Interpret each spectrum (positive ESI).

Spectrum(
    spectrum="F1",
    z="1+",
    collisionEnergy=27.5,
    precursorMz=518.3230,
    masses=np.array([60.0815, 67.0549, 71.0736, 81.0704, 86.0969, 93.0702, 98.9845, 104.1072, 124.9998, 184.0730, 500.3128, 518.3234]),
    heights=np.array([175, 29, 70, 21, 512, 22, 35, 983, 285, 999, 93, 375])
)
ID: Fragments are those of a lysophosphatidylcholine. Mass fits LPC 18:3, C26H48NO7P, as [M+H]+. Double-bond position and branching are not determined.
Assigned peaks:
  518.3234: precursor
  500.3128: C26H47NO6P+ (H2O lost)
  184.0730: C5H15NO4P+
  124.9998: C2H6O4P+
  104.1072: C5H14NO+
  86.0969: C5H12N+
  60.0815: C3H10N+

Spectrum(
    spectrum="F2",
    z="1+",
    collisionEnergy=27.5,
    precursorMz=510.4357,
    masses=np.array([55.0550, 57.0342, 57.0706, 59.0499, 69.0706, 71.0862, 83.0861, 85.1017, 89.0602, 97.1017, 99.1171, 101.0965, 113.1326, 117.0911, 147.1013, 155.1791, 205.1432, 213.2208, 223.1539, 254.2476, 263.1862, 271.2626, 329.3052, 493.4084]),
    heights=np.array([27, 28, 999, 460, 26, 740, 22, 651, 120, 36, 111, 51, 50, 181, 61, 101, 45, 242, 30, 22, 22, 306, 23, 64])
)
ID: Ion C27H60NO7+, likely [M+NH4]+ of C27H56O7; structure open. Likely class: Organooxygen compounds. Confidence 0.99.
Assigned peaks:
  271.2626: C17H35O2+
  213.2208: C14H29O+
  205.1432: C10H21O4+
  155.1791: C11H23+
  147.1013: C7H15O3+
  117.0911: C6H13O2+
  113.1326: C8H17+
  101.0965: C6H13O+
  99.1171: C7H15+
  85.1017: C6H13+
  71.0862: C5H11+
  59.0499: C3H7O+
  57.0706: C4H9+
Possible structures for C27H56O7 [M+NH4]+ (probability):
  CCCCCCCCCCCOCC(C)OCC(C)OCC(C)OCC(C)OCCOCCO (in silico) (0.22)
  none of these (0.78)

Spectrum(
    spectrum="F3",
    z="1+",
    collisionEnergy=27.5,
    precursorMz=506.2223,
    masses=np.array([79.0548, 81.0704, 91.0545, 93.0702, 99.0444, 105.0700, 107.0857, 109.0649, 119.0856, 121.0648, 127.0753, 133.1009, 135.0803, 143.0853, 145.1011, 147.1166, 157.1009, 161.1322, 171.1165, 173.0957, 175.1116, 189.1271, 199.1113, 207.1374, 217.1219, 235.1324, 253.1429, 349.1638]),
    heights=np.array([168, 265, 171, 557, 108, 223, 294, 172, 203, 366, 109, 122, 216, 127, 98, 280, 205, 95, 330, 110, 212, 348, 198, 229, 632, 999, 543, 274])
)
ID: Ion C22H36NO12+, likely [M+NH4]+ of C22H32O12; structure open. Confidence 0.96.
Assigned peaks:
  349.1638: C19H25O6+
  253.1429: C14H21O4+
  235.1324: C14H19O3+
  217.1219: C14H17O2+
  207.1374: C13H19O2+
  199.1113: C14H15O+
  189.1271: C13H17O+
  175.1116: C12H15O+
  173.0957: C12H13O+
  171.1165: C13H15+
  161.1322: C12H17+
  157.1009: C12H13+
  147.1166: C11H15+
  145.1011: C11H13+
  143.0853: C11H11+
  135.0803: C9H11O+
  133.1009: C10H13+
  127.0753: C7H11O2+
  121.0648: C8H9O+
  119.0856: C9H11+
  109.0649: C7H9O+
  107.0857: C8H11+
  105.0700: C8H9+
  99.0444: C5H7O2+
  93.0702: C7H9+
  91.0545: C7H7+
  81.0704: C6H9+
  79.0548: C6H7+

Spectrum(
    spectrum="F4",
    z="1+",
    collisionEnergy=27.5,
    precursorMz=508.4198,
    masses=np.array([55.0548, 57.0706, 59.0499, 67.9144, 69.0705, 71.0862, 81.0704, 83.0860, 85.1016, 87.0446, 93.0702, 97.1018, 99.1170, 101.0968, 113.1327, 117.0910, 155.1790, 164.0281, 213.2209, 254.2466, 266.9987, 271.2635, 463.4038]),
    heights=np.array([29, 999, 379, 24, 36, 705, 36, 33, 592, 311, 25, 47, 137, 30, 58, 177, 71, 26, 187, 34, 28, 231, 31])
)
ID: Ion C27H58NO7+, likely [M+NH4]+ of C27H54O7; structure open. Confidence 0.98.
Assigned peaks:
  271.2635: C17H35O2+
  213.2209: C14H29O+
  155.1790: C11H23+
  117.0910: C6H13O2+
  113.1327: C8H17+
  99.1170: C7H15+
  97.1018: C7H13+
  87.0446: C4H7O2+
  85.1016: C6H13+
  71.0862: C5H11+
  59.0499: C3H7O+
  57.0706: C4H9+

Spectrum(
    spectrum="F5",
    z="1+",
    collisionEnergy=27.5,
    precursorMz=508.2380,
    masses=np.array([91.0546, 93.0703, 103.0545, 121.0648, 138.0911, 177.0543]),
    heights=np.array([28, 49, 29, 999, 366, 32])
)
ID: Level 4: C22H38NO12+.
Assigned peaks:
  121.0648: C8H9O+
  93.0703: C7H9+

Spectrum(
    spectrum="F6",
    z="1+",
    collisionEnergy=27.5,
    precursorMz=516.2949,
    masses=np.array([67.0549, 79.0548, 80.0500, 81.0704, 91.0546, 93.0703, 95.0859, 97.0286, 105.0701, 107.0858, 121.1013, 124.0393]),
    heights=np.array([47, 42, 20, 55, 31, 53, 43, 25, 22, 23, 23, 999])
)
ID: The ion is C29H42NO7+. Confidence 0.94.
Assigned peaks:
  124.0393: C6H6NO2+
  95.0859: C7H11+
  93.0703: C7H9+
  81.0704: C6H9+
  79.0548: C6H7+
  67.0549: C5H7+

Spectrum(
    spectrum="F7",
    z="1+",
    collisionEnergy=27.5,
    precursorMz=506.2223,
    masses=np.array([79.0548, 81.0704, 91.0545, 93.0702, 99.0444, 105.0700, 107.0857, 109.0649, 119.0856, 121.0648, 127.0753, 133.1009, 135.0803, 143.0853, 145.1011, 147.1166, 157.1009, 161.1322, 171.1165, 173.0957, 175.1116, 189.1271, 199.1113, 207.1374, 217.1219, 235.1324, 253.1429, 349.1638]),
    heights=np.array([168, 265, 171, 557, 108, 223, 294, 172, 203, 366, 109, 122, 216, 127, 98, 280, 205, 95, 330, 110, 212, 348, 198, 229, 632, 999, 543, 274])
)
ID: Ion C22H36NO12+, likely [M+NH4]+ of C22H32O12; structure open. Confidence 0.96.
Assigned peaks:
  349.1638: C19H25O6+
  253.1429: C14H21O4+
  235.1324: C14H19O3+
  217.1219: C14H17O2+
  207.1374: C13H19O2+
  199.1113: C14H15O+
  189.1271: C13H17O+
  175.1116: C12H15O+
  173.0957: C12H13O+
  171.1165: C13H15+
  161.1322: C12H17+
  157.1009: C12H13+
  147.1166: C11H15+
  145.1011: C11H13+
  143.0853: C11H11+
  135.0803: C9H11O+
  133.1009: C10H13+
  127.0753: C7H11O2+
  121.0648: C8H9O+
  119.0856: C9H11+
  109.0649: C7H9O+
  107.0857: C8H11+
  105.0700: C8H9+
  99.0444: C5H7O2+
  93.0702: C7H9+
  91.0545: C7H7+
  81.0704: C6H9+
  79.0548: C6H7+

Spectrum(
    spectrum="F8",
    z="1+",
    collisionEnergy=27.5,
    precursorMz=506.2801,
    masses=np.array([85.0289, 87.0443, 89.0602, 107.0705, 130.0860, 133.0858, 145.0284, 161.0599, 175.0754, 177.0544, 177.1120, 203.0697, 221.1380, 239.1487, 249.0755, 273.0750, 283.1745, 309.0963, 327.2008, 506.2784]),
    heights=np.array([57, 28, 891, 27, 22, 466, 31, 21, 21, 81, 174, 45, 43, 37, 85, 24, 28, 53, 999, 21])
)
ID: Ion C20H44NO13+, likely [M+NH4]+ of C20H40O13; structure open. Likely class: Organooxygen compounds. Confidence 0.94.
Assigned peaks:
  506.2784: precursor
  327.2008: C14H31O8+
  249.0755: C13H13O5+
  221.1380: C10H21O5+
  203.0697: C12H11O3+
  177.1120: C8H17O4+
  177.0544: C10H9O3+
  133.0858: C6H13O3+
  89.0602: C4H9O2+
  85.0289: C4H5O2+
Possible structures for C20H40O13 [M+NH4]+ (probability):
  OCCOCCOCCOCCOCCOCCOCCOC1OC(CO)C(O)C(O)C1O (in silico) (0.20)
  none of these (0.80)

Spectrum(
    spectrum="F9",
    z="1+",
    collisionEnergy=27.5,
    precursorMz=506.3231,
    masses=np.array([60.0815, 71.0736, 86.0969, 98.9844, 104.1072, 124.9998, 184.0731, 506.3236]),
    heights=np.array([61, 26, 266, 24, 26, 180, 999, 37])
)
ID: Lipid: LPC 17:2 (C25H48NO7P, [M+H]+).
Assigned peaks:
  506.3236: precursor
  184.0731: C5H15NO4P+
  124.9998: C2H6O4P+
  86.0969: C5H12N+
  60.0815: C3H10N+

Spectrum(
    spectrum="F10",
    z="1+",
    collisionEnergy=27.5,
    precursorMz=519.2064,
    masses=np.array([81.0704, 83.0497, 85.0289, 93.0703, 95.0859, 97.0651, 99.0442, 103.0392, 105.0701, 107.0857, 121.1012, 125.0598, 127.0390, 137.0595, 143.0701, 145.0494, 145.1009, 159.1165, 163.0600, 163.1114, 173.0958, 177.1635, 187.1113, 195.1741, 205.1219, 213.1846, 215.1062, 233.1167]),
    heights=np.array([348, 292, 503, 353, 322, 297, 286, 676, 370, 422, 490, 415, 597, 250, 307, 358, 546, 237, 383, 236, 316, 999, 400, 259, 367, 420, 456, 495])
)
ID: Best ion formula, uncertain: C23H35O13+. Confidence 0.83.
Assigned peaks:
  233.1167: C14H17O3+
  215.1062: C14H15O2+
  213.1846: C13H25O2+
  205.1219: C13H17O2+
  195.1741: C13H23O+
  187.1113: C13H15O+
  177.1635: C13H21+
  173.0958: C12H13O+
  163.1114: C11H15O+
  163.0600: C6H11O5+
  159.1165: C12H15+
  145.1009: C11H13+
  145.0494: C6H9O4+
  143.0701: C7H11O3+
  137.0595: C8H9O2+
  127.0390: C6H7O3+
  125.0598: C7H9O2+
  121.1012: C9H13+
  107.0857: C8H11+
  105.0701: C8H9+
  103.0392: C4H7O3+
  99.0442: C5H7O2+
  97.0651: C6H9O+
  95.0859: C7H11+
  93.0703: C7H9+
  85.0289: C4H5O2+
  83.0497: C5H7O+
  81.0704: C6H9+

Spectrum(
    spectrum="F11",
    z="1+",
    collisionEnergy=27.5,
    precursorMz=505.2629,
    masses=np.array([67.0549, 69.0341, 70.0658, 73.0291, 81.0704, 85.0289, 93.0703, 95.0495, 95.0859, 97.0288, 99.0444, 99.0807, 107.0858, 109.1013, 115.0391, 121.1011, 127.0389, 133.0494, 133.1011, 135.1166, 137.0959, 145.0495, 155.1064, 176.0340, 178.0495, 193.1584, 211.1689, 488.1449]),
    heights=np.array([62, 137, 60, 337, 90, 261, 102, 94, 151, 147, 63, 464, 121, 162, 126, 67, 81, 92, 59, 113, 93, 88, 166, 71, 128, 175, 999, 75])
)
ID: The ion is C24H41O11+. Confidence 0.99.
Assigned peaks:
  211.1689: C13H23O2+
  193.1584: C13H21O+
  155.1064: C9H15O2+
  145.0495: C6H9O4+
  137.0959: C9H13O+
  135.1166: C10H15+
  133.1011: C10H13+
  133.0494: C5H9O4+
  127.0389: C6H7O3+
  121.1011: C9H13+
  115.0391: C5H7O3+
  109.1013: C8H13+
  107.0858: C8H11+
  99.0807: C6H11O+
  99.0444: C5H7O2+
  97.0288: C5H5O2+
  95.0859: C7H11+
  95.0495: C6H7O+
  93.0703: C7H9+
  85.0289: C4H5O2+
  81.0704: C6H9+
  73.0291: C3H5O2+
  69.0341: C4H5O+
  67.0549: C5H7+

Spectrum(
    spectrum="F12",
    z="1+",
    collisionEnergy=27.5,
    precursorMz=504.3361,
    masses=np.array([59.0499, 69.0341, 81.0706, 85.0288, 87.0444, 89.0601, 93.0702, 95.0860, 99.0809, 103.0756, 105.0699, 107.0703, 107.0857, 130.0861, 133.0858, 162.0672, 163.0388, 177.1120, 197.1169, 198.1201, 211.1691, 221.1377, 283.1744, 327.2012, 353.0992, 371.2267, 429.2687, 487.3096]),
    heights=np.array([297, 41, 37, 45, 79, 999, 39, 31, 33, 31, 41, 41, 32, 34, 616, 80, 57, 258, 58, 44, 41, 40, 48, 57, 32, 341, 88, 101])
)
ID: Ion C22H50NO11+, likely [M+NH4]+ of C22H46O11; structure open. Likely class: Organooxygen compounds. Confidence 0.90.
Assigned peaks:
  429.2687: C19H41O10+ (C3H9NO lost)
  371.2267: C16H35O9+
  327.2012: C14H31O8+
  283.1744: C12H27O7+
  221.1377: C10H21O5+
  211.1691: C13H23O2+
  197.1169: C11H17O3+
  177.1120: C8H17O4+
  163.0388: C9H7O3+
  133.0858: C6H13O3+
  107.0703: C4H11O3+
  105.0699: C8H9+
  89.0601: C4H9O2+
  87.0444: C4H7O2+
  85.0288: C4H5O2+
  69.0341: C4H5O+
  59.0499: C3H7O+
Possible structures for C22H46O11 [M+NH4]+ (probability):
  CC(CO)OCC(C)OCCOCCOCCOCCOCCOCCOCCOCCO (in silico) (0.11)
  CC(O)COC(C)COCCOCCOCCOCCOCCOCCOCCOCCO (in silico) (0.06)
  none of these (0.83)

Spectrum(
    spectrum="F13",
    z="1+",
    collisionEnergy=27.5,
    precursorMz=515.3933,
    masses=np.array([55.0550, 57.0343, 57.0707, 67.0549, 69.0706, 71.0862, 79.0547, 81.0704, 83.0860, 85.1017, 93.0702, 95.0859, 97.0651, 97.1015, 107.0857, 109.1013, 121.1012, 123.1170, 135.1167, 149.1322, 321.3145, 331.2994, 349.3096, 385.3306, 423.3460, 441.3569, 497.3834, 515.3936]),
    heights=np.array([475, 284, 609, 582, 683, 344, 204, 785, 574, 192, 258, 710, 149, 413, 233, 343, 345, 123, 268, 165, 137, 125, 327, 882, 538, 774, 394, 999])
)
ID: Best ion formula, uncertain: C29H55O7+. Confidence 0.65.
Assigned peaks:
  515.3936: precursor
  497.3834: C29H53O6+ (H2O lost)
  441.3569: C26H49O5+ (C3H6O2 lost)
  423.3460: C26H47O4+ (C3H8O3 lost)
  385.3306: C23H45O4+
  349.3096: C23H41O2+
  321.3145: C22H41O+
  149.1322: C11H17+
  135.1167: C10H15+
  123.1170: C9H15+
  121.1012: C9H13+
  109.1013: C8H13+
  107.0857: C8H11+
  97.1015: C7H13+
  97.0651: C6H9O+
  95.0859: C7H11+
  93.0702: C7H9+
  85.1017: C6H13+
  83.0860: C6H11+
  81.0704: C6H9+
  79.0547: C6H7+
  71.0862: C5H11+
  69.0706: C5H9+
  67.0549: C5H7+
  57.0707: C4H9+
  57.0343: C3H5O+
  55.0550: C4H7+

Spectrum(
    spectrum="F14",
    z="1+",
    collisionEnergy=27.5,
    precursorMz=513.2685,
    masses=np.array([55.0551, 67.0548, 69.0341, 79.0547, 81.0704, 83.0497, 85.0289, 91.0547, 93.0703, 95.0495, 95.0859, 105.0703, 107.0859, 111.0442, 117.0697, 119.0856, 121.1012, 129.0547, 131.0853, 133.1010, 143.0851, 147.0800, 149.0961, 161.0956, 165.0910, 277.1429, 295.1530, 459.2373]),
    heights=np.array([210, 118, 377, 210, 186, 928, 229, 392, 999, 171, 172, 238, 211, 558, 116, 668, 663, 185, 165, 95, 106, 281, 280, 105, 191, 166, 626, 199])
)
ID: The ion is C26H41O10+. Confidence 0.99.
Assigned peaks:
  459.2373: C26H35O7+ (3 H2O lost)
  277.1429: C16H21O4+
  165.0910: C10H13O2+
  161.0956: C11H13O+
  149.0961: C10H13O+
  147.0800: C10H11O+
  143.0851: C11H11+
  133.1010: C10H13+
  131.0853: C10H11+
  129.0547: C6H9O3+
  121.1012: C9H13+
  119.0856: C9H11+
  117.0697: C9H9+
  111.0442: C6H7O2+
  107.0859: C8H11+
  105.0703: C8H9+
  95.0859: C7H11+
  95.0495: C6H7O+
  93.0703: C7H9+
  91.0547: C7H7+
  85.0289: C4H5O2+
  83.0497: C5H7O+
  81.0704: C6H9+
  79.0547: C6H7+
  69.0341: C4H5O+
  67.0548: C5H7+
  55.0551: C4H7+

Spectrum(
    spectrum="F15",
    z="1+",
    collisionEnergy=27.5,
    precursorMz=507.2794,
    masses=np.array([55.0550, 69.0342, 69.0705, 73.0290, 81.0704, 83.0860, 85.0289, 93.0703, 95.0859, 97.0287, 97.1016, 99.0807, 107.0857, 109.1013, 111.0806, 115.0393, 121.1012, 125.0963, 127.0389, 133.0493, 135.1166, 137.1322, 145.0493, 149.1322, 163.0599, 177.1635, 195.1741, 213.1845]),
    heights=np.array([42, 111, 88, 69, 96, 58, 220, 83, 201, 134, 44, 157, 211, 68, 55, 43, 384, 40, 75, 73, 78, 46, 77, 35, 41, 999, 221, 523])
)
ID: The ion is C24H43O11+. Confidence 1.00.
Assigned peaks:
  213.1845: C13H25O2+
  195.1741: C13H23O+
  177.1635: C13H21+
  163.0599: C6H11O5+
  145.0493: C6H9O4+
  137.1322: C10H17+
  135.1166: C10H15+
  133.0493: C5H9O4+
  127.0389: C6H7O3+
  125.0963: C8H13O+
  121.1012: C9H13+
  115.0393: C5H7O3+
  111.0806: C7H11O+
  109.1013: C8H13+
  107.0857: C8H11+
  99.0807: C6H11O+
  97.1016: C7H13+
  97.0287: C5H5O2+
  95.0859: C7H11+
  93.0703: C7H9+
  85.0289: C4H5O2+
  83.0860: C6H11+
  81.0704: C6H9+
  73.0290: C3H5O2+
  69.0705: C5H9+
  69.0342: C4H5O+
  55.0550: C4H7+

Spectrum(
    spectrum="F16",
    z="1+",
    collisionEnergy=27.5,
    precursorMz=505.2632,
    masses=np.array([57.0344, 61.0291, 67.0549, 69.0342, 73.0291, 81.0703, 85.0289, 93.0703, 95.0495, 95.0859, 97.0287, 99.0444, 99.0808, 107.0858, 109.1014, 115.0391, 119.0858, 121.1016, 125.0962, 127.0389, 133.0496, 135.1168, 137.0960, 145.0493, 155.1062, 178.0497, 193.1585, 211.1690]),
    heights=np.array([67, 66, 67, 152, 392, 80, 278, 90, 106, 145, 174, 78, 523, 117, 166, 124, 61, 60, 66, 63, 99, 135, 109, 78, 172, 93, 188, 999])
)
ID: The ion is C24H41O11+. Confidence 0.99.
Assigned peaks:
  211.1690: C13H23O2+
  193.1585: C13H21O+
  155.1062: C9H15O2+
  145.0493: C6H9O4+
  137.0960: C9H13O+
  135.1168: C10H15+
  133.0496: C5H9O4+
  127.0389: C6H7O3+
  125.0962: C8H13O+
  121.1016: C9H13+
  119.0858: C9H11+
  115.0391: C5H7O3+
  109.1014: C8H13+
  107.0858: C8H11+
  99.0808: C6H11O+
  99.0444: C5H7O2+
  97.0287: C5H5O2+
  95.0859: C7H11+
  95.0495: C6H7O+
  93.0703: C7H9+
  85.0289: C4H5O2+
  81.0703: C6H9+
  73.0291: C3H5O2+
  69.0342: C4H5O+
  67.0549: C5H7+
  61.0291: C2H5O2+
  57.0344: C3H5O+

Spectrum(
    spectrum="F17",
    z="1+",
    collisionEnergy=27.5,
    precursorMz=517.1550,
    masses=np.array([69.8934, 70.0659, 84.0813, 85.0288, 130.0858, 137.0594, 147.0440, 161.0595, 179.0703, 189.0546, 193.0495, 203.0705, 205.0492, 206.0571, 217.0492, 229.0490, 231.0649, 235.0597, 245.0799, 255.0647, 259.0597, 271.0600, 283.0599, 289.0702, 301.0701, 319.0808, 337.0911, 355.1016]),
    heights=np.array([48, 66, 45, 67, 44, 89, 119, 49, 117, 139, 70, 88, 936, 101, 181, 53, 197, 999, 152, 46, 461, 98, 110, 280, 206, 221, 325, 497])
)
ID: The ion is C22H29O14+. Confidence 1.00.
Assigned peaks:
  355.1016: C16H19O9+
  337.0911: C16H17O8+
  319.0808: C16H15O7+
  289.0702: C15H13O6+
  283.0599: C16H11O5+
  271.0600: C15H11O5+
  259.0597: C14H11O5+
  255.0647: C15H11O4+
  235.0597: C12H11O5+
  231.0649: C13H11O4+
  229.0490: C13H9O4+
  217.0492: C12H9O4+
  206.0571: C11H10O4+•
  205.0492: C11H9O4+
  203.0705: C12H11O3+
  193.0495: C10H9O4+
  189.0546: C11H9O3+
  179.0703: C10H11O3+
  161.0595: C10H9O2+
  147.0440: C9H7O2+
  137.0594: C8H9O2+
  85.0288: C4H5O2+

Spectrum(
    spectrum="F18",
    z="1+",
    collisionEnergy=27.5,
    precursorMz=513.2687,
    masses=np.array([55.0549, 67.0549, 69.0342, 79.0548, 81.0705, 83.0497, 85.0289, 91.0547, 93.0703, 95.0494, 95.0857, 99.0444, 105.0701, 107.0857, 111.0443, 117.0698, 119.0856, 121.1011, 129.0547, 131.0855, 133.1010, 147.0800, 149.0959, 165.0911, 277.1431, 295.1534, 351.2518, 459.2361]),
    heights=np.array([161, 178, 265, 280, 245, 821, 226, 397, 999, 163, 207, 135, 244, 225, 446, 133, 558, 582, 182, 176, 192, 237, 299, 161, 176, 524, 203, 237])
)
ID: The ion is C26H41O10+. Confidence 0.99.
Assigned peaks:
  295.1534: C16H23O5+
  277.1431: C16H21O4+
  165.0911: C10H13O2+
  149.0959: C10H13O+
  147.0800: C10H11O+
  133.1010: C10H13+
  131.0855: C10H11+
  129.0547: C6H9O3+
  121.1011: C9H13+
  119.0856: C9H11+
  117.0698: C9H9+
  111.0443: C6H7O2+
  107.0857: C8H11+
  105.0701: C8H9+
  99.0444: C5H7O2+
  95.0857: C7H11+
  95.0494: C6H7O+
  93.0703: C7H9+
  91.0547: C7H7+
  85.0289: C4H5O2+
  83.0497: C5H7O+
  81.0705: C6H9+
  79.0548: C6H7+
  69.0342: C4H5O+
  67.0549: C5H7+
  55.0549: C4H7+

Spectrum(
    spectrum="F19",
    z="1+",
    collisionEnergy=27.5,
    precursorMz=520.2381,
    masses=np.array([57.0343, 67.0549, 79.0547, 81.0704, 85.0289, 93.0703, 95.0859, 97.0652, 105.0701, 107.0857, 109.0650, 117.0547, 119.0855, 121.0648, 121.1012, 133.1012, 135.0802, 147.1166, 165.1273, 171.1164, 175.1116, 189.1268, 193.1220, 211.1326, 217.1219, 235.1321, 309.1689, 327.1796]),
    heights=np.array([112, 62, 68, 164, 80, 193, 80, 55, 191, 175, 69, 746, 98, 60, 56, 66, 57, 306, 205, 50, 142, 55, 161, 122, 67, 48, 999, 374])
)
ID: Ion C23H38NO12+, likely [M+NH4]+ of C23H34O12; structure open. Confidence 0.97.
Assigned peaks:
  327.1796: C17H27O6+
  309.1689: C17H25O5+
  217.1219: C14H17O2+
  211.1326: C12H19O3+
  193.1220: C12H17O2+
  189.1268: C13H17O+
  175.1116: C12H15O+
  171.1164: C13H15+
  165.1273: C11H17O+
  147.1166: C11H15+
  135.0802: C9H11O+
  133.1012: C10H13+
  121.1012: C9H13+
  121.0648: C8H9O+
  119.0855: C9H11+
  117.0547: C5H9O3+
  109.0650: C7H9O+
  107.0857: C8H11+
  105.0701: C8H9+
  97.0652: C6H9O+
  95.0859: C7H11+
  93.0703: C7H9+
  85.0289: C4H5O2+
  81.0704: C6H9+
  79.0547: C6H7+
  67.0549: C5H7+
  57.0343: C3H5O+

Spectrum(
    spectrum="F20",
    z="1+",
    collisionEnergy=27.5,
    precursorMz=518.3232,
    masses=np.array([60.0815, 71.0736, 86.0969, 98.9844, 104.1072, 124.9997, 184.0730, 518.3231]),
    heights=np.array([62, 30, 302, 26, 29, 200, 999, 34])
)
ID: Lipid: LPC 18:3 (C26H48NO7P, [M+H]+). Double-bond position and branching are not determined.
Assigned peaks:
  518.3231: precursor
  184.0730: C5H15NO4P+
  124.9997: C2H6O4P+
  86.0969: C5H12N+
  60.0815: C3H10N+

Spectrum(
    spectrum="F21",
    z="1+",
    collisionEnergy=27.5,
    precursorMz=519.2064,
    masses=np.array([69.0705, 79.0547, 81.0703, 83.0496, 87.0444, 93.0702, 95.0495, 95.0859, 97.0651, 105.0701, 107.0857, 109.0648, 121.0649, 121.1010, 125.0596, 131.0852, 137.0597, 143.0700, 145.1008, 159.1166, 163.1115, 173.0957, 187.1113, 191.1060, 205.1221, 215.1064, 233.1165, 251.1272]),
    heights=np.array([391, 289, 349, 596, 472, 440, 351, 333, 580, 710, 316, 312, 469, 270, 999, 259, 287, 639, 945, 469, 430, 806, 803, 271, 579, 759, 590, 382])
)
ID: Level 4: C23H34O13 | [M+H]+.
Assigned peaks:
  251.1272: C14H19O4+
  233.1165: C14H17O3+
  215.1064: C14H15O2+
  205.1221: C13H17O2+
  191.1060: C12H15O2+
  187.1113: C13H15O+
  173.0957: C12H13O+
  163.1115: C11H15O+
  159.1166: C12H15+
  145.1008: C11H13+
  143.0700: C7H11O3+
  137.0597: C8H9O2+
  131.0852: C10H11+
  125.0596: C7H9O2+
  121.1010: C9H13+
  121.0649: C8H9O+
  109.0648: C7H9O+
  107.0857: C8H11+
  105.0701: C8H9+
  97.0651: C6H9O+
  95.0859: C7H11+
  95.0495: C6H7O+
  93.0702: C7H9+
  87.0444: C4H7O2+
  83.0496: C5H7O+
  81.0703: C6H9+
  79.0547: C6H7+
  69.0705: C5H9+

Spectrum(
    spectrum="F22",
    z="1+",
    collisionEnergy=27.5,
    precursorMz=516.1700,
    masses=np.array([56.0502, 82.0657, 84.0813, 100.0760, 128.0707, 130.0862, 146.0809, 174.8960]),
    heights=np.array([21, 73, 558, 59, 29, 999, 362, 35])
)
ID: Level 4: C22H30NO13+.

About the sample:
Source given for the study: Pithecellobium dulce
Instrument: Q Exactive
Study: Reference metabolome of Pithecellobium dulce, several tissues, redundant spectra removed
